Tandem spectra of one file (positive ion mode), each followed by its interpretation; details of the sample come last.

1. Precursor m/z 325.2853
Dominant [> 50 %]	98.060 [C5H8NO+] 70.065 [C4H8N+]
Major [15–50 %]	115.087 [C5H11N2O+]
Minor [4–15 %]	325.286 [C19H37N2O2+ (precursor)] 280.265 142.016 95.085 [C7H11+] 81.070 [C6H9+]
Trace [≤ 4 %]	86.096 71.049 [C4H7O+]
Result: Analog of Ornithine-C14:0 (CCCCCCCCCCCCCC(=O)NC(CCCN)C(=O)O); mass difference -18.0106, -H2O. 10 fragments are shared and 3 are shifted. Ion formula C19H37N2O2+. Likely change: water lost: an anhydro form, or an in-source dehydration ion of the same compound. Treat the relationship as a lead only. Retention time: 10.0 min.

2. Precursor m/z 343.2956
Dominant [> 50 %]	98.060 [C5H8NO+] 70.065 [C4H8N+]
Major [15–50 %]	115.087 [C5H11N2O+]
Minor [4–15 %]	325.287 296.297 280.265 95.085 [C7H11+] 86.060 [C4H8NO+]
Trace [≤ 4 %]	268.265 133.098
Result: Ion formula C19H39N2O3+; adduct and structure open. (p = 1.00). Retention time: 10.0 min.

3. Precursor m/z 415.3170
Dominant [> 50 %]	161.092 [C6H13N2O3+] 98.060 [C5H8NO+]
Major [15–50 %]	70.065 [C4H8N+]
Minor [4–15 %]	143.081 [C6H11N2O2+] 115.086 [C5H11N2O+]
Trace [≤ 4 %]	397.308 379.297 116.070 [C5H10NO2+]
Result: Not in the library, but it fragments like 3-hydroxyhexadecanoyl L-2-aminoadipic acid (CCCCCCCCCCCCCC(O)CC(=O)NC(CCCC(=O)O)C(=O)O) offset by -0.9840 = +HN -O. 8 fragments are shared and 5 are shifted. So [M+H]+ of C22H42N2O5. Treat the relationship as a lead only. Retention time: 10.1 min.

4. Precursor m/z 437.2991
Dominant [> 50 %]	437.299 [C22H42N2NaO5+ (precursor)] 137.068 [C5H10N2NaO+]
Major [15–50 %]	183.074 [C6H12N2NaO3+]
Minor [4–15 %]	295.224 [C16H32NaO3+] 225.085 [C8H14N2NaO4+] 138.052 [C5H9NNaO2+]
Trace [≤ 4 %]	419.289 165.063 89.060
Result: Likely formula C22H42N2O5 ([M+Na]+, ion C22H42N2NaO5+). Class: Carboxylic acids and derivatives. (p = 0.99). Retention time: 10.1 min.

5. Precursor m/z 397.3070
Dominant [> 50 %]	98.060 [C5H8NO+]
Major [15–50 %]	161.092 [C6H13N2O3+] 70.065 [C4H8N+]
Minor [4–15 %]	143.081 [C6H11N2O2+] 115.086 [C5H11N2O+]
Trace [≤ 4 %]	227.128 152.071 121.101 [C9H13+] 116.070 [C5H10NO2+] 97.101 [C7H13+]
Result: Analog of FA 16:1 amide of ornithine; mass difference +27.9949, +CO. (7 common, 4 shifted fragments) That gives C22H40N2O4 ([M+H]+). The formula is firmer than the structure. Retention time: 10.1 min.

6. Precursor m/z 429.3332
Dominant [> 50 %]	175.108 [C7H15N2O3+] 112.076 [C6H10NO+] 70.065 [C4H8N+]
Minor [4–15 %]	157.097 [C7H13N2O2+] 115.086 [C5H11N2O+] 84.081
Trace [≤ 4 %]	411.322 [C23H43N2O4+] 351.301 129.102 [C6H13N2O+] 116.070 [C5H10NO2+]
Result: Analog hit: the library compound | CCCCCCCCCCCCCCCC(=O)NCCCC(NC(C)=O)C(=O)O | [M+H]+ | delta +15.9949 | +O. (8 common, 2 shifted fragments) That gives C23H44N2O5 ([M+H]+). Most simply an extra oxygen (hydroxylated or oxidized form), position undetermined. The scaffold is a hypothesis. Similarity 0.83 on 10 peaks. Retention time: 10.1 min.

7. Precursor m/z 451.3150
Dominant [> 50 %]	451.316 [C23H44N2NaO5+ (precursor)] 151.084 [C6H12N2NaO+]
Major [15–50 %]	197.091 152.069 [C6H11NNaO2+] 89.059
Minor [4–15 %]	283.175 239.101 [C9H16N2NaO4+] 133.086 121.101 [C9H13+]
Result: Likely formula C23H44N2O5 ([M+Na]+, ion C23H44N2NaO5+). Class: Carboxylic acids and derivatives. (p = 0.98). Retention time: 10.1 min.

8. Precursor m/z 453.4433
Dominant [> 50 %]	180.175 [C12H22N+]
Major [15–50 %]	453.444 [C28H57N2O2+ (precursor)] 296.296 [C19H38NO+] 198.186 [C12H24NO+] 140.144 [C9H18N+] 133.086 89.060 70.065 [C4H8N+]
Minor [4–15 %]	435.437 142.159 [C9H20N+]
Result: Ion formula C28H57N2O2+; adduct and structure open. (p = 0.97). Retention time: 10.1 min.

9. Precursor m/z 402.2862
Dominant [> 50 %]	148.060 [C5H10NO4+] 130.049 [C5H8NO3+] 84.044 [C4H6NO+]
Major [15–50 %]	102.055 [C4H8NO2+]
Minor [4–15 %]	384.275 [C21H38NO5+] 121.101 [C9H13+] 97.101 [C7H13+] 83.085 [C6H11+] 69.070 [C5H9+]
Trace [≤ 4 %]	135.116
Result: Likely formula C21H39NO6 ([M+H]+, ion C21H40NO6+). Class: Carboxylic acids and derivatives. (p = 1.00). Retention time: 10.2 min.
Candidates for C21H39NO6 [M+H]+, with the chance of each: 3-hydroxyhexadecanoyl glutamic acid, CCCCCCCCCCCCCC(O)CC(=O)NC(CCC(=O)O)C(=O)O (in silico): 11%; 2-(16-hydroxyhexadecanoylamino)pentanedioic acid, O=C(O)CCC(NC(=O)CCCCCCCCCCCCCCCO)C(=O)O: 9%; other: 80%

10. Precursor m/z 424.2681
Dominant [> 50 %]	424.267 [C21H39NNaO6+ (precursor)]
Minor [4–15 %]	295.224 [C16H32NaO3+] 170.042 [C5H9NNaO4+] 152.032 [C5H7NNaO3+]
Trace [≤ 4 %]	406.257 [C21H37NNaO5+] 212.053 [C7H11NNaO5+] 124.037 [C4H7NNaO2+] 89.060
Result: Likely formula C21H39NO6 ([M+Na]+, ion C21H39NNaO6+). Class: Carboxylic acids and derivatives. (p = 0.99). Retention time: 10.2 min.

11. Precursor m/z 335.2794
Dominant [> 50 %]	89.060
Major [15–50 %]	195.123 [C8H19O5+] 133.086
Minor [4–15 %]	162.990 85.101 [C6H13+] 71.085 [C5H11+]
Trace [≤ 4 %]	201.041 151.096 107.070 69.927
Result: Likely formula C18H38O5 ([M+H]+, ion C18H39O5+). Class: Organooxygen compounds. (p = 0.97). Retention time: 10.2 min.
Candidates for C18H38O5 [M+H]+, with the chance of each: 2-[2-[2-(2-decoxyethoxy)ethoxy]ethoxy]ethanol, CCCCCCCCCCOCCOCCOCCOCCO: 44%; 2-[2-[2-[2-(8-methylnonoxy)ethoxy]ethoxy]ethoxy]ethanol, CC(C)CCCCCCCOCCOCCOCCOCCO: 4%; 2-[2-[2-[2-(3-methylnonoxy)ethoxy]ethoxy]ethoxy]ethanol, CCCCCCC(C)CCOCCOCCOCCOCCO: 3%; other: 49%

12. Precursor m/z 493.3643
Dominant [> 50 %]	267.170 [C14H23N2O3+] 221.165 [C13H21N2O+] 204.138 [C13H18NO+] 203.154 [C13H19N2+]
Major [15–50 %]	239.139 [C12H19N2O3+] 222.149 [C13H20NO2+] 70.065 [C4H8N+]
Minor [4–15 %]	493.361 [C28H49N2O5+ (precursor)] 178.123 [C11H16NO+] 152.107 [C9H14NO+]
Result: Best ion formula, uncertain: C28H49N2O5+. (p = 0.73). Retention time: 10.3 min.

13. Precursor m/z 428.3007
Dominant [> 50 %]	148.061 [C5H10NO4+] 130.050 [C5H8NO3+] 84.044 [C4H6NO+]
Major [15–50 %]	102.055 [C4H8NO2+]
Minor [4–15 %]	410.292 263.238 [C18H31O+] 109.101 [C8H13+] 95.085 [C7H11+] 81.070 [C6H9+] 67.054 [C5H7+]
Result: Likely formula C23H41NO6 ([M+H]+, ion C23H42NO6+). Class: Carboxylic acids and derivatives. (p = 0.95). Retention time: 10.3 min.

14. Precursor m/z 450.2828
Dominant [> 50 %]	450.283 [C23H41NNaO6+ (precursor)]
Major [15–50 %]	170.042 [C5H9NNaO4+]
Minor [4–15 %]	321.239 [C18H34NaO3+] 152.031 [C5H7NNaO3+] 124.036 [C4H7NNaO2+]
Trace [≤ 4 %]	361.802 212.053 [C7H11NNaO5+] 100.044
Result: Likely formula C23H41NO6 ([M+Na]+, ion C23H41NNaO6+). Class: Carboxylic acids and derivatives. (p = 0.99). Retention time: 10.3 min.

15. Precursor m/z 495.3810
Dominant [> 50 %]	269.186 [C14H25N2O3+] 223.181 [C13H23N2O+]
Major [15–50 %]	224.165 [C13H22NO2+] 206.154 [C13H20NO+] 205.170 [C13H21N2+] 154.123 [C9H16NO+] 70.065 [C4H8N+]
Minor [4–15 %]	495.377 [C28H51N2O5+ (precursor)] 265.191 [C15H25N2O2+] 116.071 [C5H10NO2+]
Result: Likely formula C28H50N2O5 ([M+H]+, ion C28H51N2O5+). Class: Carboxylic acids and derivatives. (p = 0.80). Retention time: 10.5 min.

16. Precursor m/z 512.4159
Dominant [> 50 %]	133.086 [C6H13O3+] 89.060 [C4H9O2+]
Major [15–50 %]	327.201 [C14H31O8+]
Minor [4–15 %]	283.175 [C12H27O7+] 239.149 [C10H23O6+] 177.112 [C8H17O4+] 87.044 [C4H7O2+] 85.101 [C6H13+] 71.085 [C5H11+]
Trace [≤ 4 %]	221.139 [C10H21O5+]
Result: Level 3: related to the [M+NH4]+ ion of Polidocanol, CCCCCCCCCCCCOCCOCCOCCOCCOCCOCCOCCOCCOCCO, with -C4H8O2 (-88.0524 Da). 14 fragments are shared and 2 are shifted. Ion C26H58NO8+, neutral C26H54O8. The scaffold is a hypothesis. Retention time: 10.5 min.

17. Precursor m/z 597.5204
Dominant [> 50 %]	115.086 [C5H11N2O+]
Major [15–50 %]	597.520 [C35H69N2O5+ (precursor)] 369.311 [C21H41N2O3+] 351.301 [C21H39N2O2+]
Minor [4–15 %]	352.285 [C21H38NO3+] 343.296 [C19H39N2O3+] 333.290 116.070 [C5H10NO2+]
Trace [≤ 4 %]	387.323 237.222
Result: Likely formula C35H68N2O5 ([M+H]+, ion C35H69N2O5+). Class: Carboxylic acids and derivatives. (p = 1.00). Retention time: 10.8 min.
Candidates for C35H68N2O5 [M+H]+, with the chance of each: CCCCCCCCCCCCCC(=O)OC(CCCCCCCCCCCCC)CC(=O)NC(CCCN)C(=O)O (in silico): 16%; other: 84%

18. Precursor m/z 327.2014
Dominant [> 50 %]	89.060 [C4H9O2+]
Major [15–50 %]	133.087 [C6H13O3+]
Minor [4–15 %]	282.283 87.045 [C4H7O2+] 86.060 72.045
Trace [≤ 4 %]	299.309 177.113 71.061
Result: Ion formula C14H31O8+; adduct and structure open. Class: Organooxygen compounds. May be an in-source fragment. (p = 0.99). Retention time: 10.8 min.

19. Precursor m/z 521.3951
Dominant [> 50 %]	267.171 [C14H23N2O3+] 221.165 [C13H21N2O+] 204.139 [C13H18NO+] 203.155 [C13H19N2+]
Major [15–50 %]	222.149 [C13H20NO2+] 152.107 [C9H14NO+] 70.065 [C4H8N+]
Minor [4–15 %]	521.392 [C30H53N2O5+ (precursor)] 116.071 [C5H10NO2+] 89.060
Result: Best ion formula, uncertain: C30H53N2O5+. (p = 0.77). Retention time: 10.9 min.

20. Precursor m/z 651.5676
Dominant [> 50 %]	115.086 [C5H11N2O+]
Major [15–50 %]	651.566 [C39H75N2O5+ (precursor)] 369.311 [C21H41N2O3+] 351.300 [C21H39N2O2+]
Minor [4–15 %]	395.327 [C23H43N2O3+] 377.317 [C23H41N2O2+] 352.284 [C21H38NO3+] 333.290 [C21H37N2O+] 116.070 [C5H10NO2+]
Trace [≤ 4 %]	141.066
Result: Likely formula C39H74N2O5 ([M+H]+, ion C39H75N2O5+). Class: Carboxylic acids and derivatives. (p = 0.98). Retention time: 10.9 min.
Candidates for C39H74N2O5 [M+H]+, with the chance of each: CCCCCCCCC=CCCCCCCCC(=O)OC(CCCCCCCCCCCCC)CC(=O)NC(CCCN)C(=O)O (in silico): 9%; CCCCCCCCC=CCCCCCCCC(=O)OC(CCCCCCCC)CCCCCCC(=O)NC(CCCN)C(=O)O: 7%; other: 84%

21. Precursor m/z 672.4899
Dominant [> 50 %]	133.086 [C6H13O3+] 89.060 [C4H9O2+]
Major [15–50 %]	459.280 [C20H43O11+] 177.112 [C8H17O4+] 103.039 [C4H7O3+]
Minor [4–15 %]	221.139 [C10H21O5+] 131.070 [C6H11O3+] 87.044 [C4H7O2+] 85.101 [C6H13+]
Trace [≤ 4 %]	117.091
Result: Likely formula C33H66O12 ([M+NH4]+, ion C33H70NO12+). (p = 0.98). Retention time: 10.9 min.
Candidates for C33H66O12 [M+NH4]+, with the chance of each: CCCCCCCCCCCCC(=O)OCCOCCOCCOCCOCCOCCOCCOCCOCCOCCO (in silico): 9%; CCCCCCCCCCCCCOC(=O)COCCOCCOCCOCCOCCOCCOCCOCCOCCO (in silico): 4%; other: 87%

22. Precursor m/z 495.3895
Dominant [> 50 %]	133.087 [C6H13O3+] 89.060 [C4H9O2+]
Minor [4–15 %]	327.204 283.179 177.114 90.063 87.044 [C4H7O2+] 71.086 [C5H11+]
Trace [≤ 4 %]	239.152 144.078
Result: Likely formula C26H54O8 ([M+H]+, ion C26H55O8+). Class: Organooxygen compounds. (p = 0.97). Retention time: 10.9 min.
Candidates for C26H54O8 [M+H]+, with the chance of each: Dodecylheptaglycol, CCCCCCCCCCCCOCCOCCOCCOCCOCCOCCOCCO: 45%; CCCCCCCC(CCCC)OCCOCCOCCOCCOCCOCCOCCO: 4%; CCCCCCCCCCC(C)OCCOCCOCCOCCOCCOCCOCCO (in silico): 3%; other: 48%

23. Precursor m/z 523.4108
Dominant [> 50 %]	269.186 [C14H25N2O3+] 223.181 [C13H23N2O+]
Major [15–50 %]	224.165 [C13H22NO2+] 205.170 [C13H21N2+] 154.123 [C9H16NO+] 70.065 [C4H8N+]
Minor [4–15 %]	523.409 [C30H55N2O5+ (precursor)] 265.191 [C15H25N2O2+] 206.154 [C13H20NO+] 116.071 [C5H10NO2+]
Result: Best ion formula, uncertain: C30H55N2O5+. Class: Carboxylic acids and derivatives. (p = 0.81). Retention time: 11.1 min.

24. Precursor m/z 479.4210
Dominant [> 50 %]	223.181 [C13H23N2O+] 206.154 [C13H20NO+] 70.065 [C4H8N+]
Major [15–50 %]	461.410 [C29H53N2O2+] 308.295 [C20H38NO+] 205.170 [C13H21N2+] 154.123 [C9H16NO+] 89.060
Minor [4–15 %]	178.159 [C12H20N+] 166.123 [C10H16NO+]
Result: Ion formula C29H55N2O3+; adduct and structure open. (p = 0.98). Retention time: 11.7 min.

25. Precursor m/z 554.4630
Dominant [> 50 %]	133.086 89.060
Major [15–50 %]	327.203 [C14H31O8+]
Minor [4–15 %]	537.438 [C29H61O8+] 283.176 177.113 103.039 97.101 [C7H13+] 87.044 [C4H7O2+] 85.101 [C6H13+]
Result: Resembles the [M+NH4]+ spectrum of Polidocanol (CCCCCCCCCCCCOCCOCCOCCOCCOCCOCCOCCOCCOCCO, m/z 600.4681); the precursor differs by -CH2O2. 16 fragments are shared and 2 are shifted. That gives C29H60O8 ([M+NH4]+). Treat the relationship as a lead only. Retention time: 11.8 min.

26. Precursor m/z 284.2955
Dominant [> 50 %]	284.296 [C18H38NO+ (precursor)]
Major [15–50 %]	57.070 [C4H9+]
Minor [4–15 %]	130.122 [C7H16NO+] 116.107 [C6H14NO+] 102.091 [C5H12NO+] 89.059 88.075 [C4H10NO+] 72.045 [C3H6NO+] 60.081 [C3H10N+] 60.044 [C2H6NO+]
Result: Ion formula C18H38NO+; adduct and structure open. May be an in-source fragment. (p = 1.00). Retention time: 11.8 min.

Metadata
Species: Burkholderia
Instrument: Orbitrap ID-X
Preparation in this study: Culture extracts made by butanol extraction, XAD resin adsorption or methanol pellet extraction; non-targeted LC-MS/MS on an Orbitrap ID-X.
Medium: M20
Method: Orbitrap ID-X LC-MS/MS
Extract: butanol
Data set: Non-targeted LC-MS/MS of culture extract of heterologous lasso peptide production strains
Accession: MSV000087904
